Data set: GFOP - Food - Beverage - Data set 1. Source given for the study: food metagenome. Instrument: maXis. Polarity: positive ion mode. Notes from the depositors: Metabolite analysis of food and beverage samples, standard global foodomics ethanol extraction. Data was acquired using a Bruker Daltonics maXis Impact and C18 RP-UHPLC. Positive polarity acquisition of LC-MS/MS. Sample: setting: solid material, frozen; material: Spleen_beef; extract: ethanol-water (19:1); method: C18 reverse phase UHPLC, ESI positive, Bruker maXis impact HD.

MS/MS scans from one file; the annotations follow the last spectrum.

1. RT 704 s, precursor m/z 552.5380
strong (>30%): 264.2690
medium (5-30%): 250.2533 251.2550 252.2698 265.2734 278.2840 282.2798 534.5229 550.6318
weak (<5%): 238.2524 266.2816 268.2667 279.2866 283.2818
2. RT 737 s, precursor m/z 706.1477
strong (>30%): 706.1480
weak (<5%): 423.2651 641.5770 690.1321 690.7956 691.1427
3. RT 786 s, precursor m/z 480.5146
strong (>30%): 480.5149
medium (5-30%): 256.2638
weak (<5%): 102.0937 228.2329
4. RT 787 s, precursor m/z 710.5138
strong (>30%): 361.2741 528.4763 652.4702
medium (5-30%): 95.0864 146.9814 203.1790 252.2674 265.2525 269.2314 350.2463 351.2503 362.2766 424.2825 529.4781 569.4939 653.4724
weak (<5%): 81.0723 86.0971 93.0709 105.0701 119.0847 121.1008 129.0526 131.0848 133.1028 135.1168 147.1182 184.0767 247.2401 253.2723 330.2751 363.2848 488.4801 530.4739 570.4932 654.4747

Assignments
1 (552.5380): Fragments are those of a ceramide. Mass fits Cer 18:1;O2/17:0, C35H69NO3, as [M+H]+.
Peak assignments: 534.5229 C35H68NO2+ (H2O lost); 282.2798 C18H36NO+; 278.2840 C19H36N+; 264.2690 C18H34N+; 252.2698 C17H34N+; 250.2533 C17H32N+
2 (706.1477): No annotation.
3 (480.5146): Composition C32H66NO+; not identified further.
Peak assignments: 480.5149 precursor; 256.2638 C16H34NO+; 228.2329 C14H30NO+
Structure candidates for C32H65NO [M+H]+, most likely first: N-hexadecylhexadecanamide, CCCCCCCCCCCCCCCCNC(=O)CCCCCCCCCCCCCCC, p=0.33; 2-ethyl-N-hexadecyltetradecanamide, CCCCCCCCCCCCCCCCNC(=O)C(CC)CCCCCCCCCCCC, p=0.06; N-octadecyltetradecanamide, CCCCCCCCCCCCCCCCCCNC(=O)CCCCCCCCCCCCC, p=0.05; other, p=0.56
4 (710.5138): Ion formula probably C40H73NO7P+.
Peak assignments: 652.4702 C37H67NO6P+ (C3H6O lost); 569.4939 C38H65O3+ (C2H8NO4P lost); 528.4763 C35H62NO2+ (C5H11O5P lost); 424.2825 C20H43NO6P+; 361.2741 C23H37O3+; 265.2525 C18H33O+; 252.2674 C17H34N+; 203.1790 C15H23+; 135.1168 C10H15+; 119.0847 C9H11+; 95.0864 C7H11+
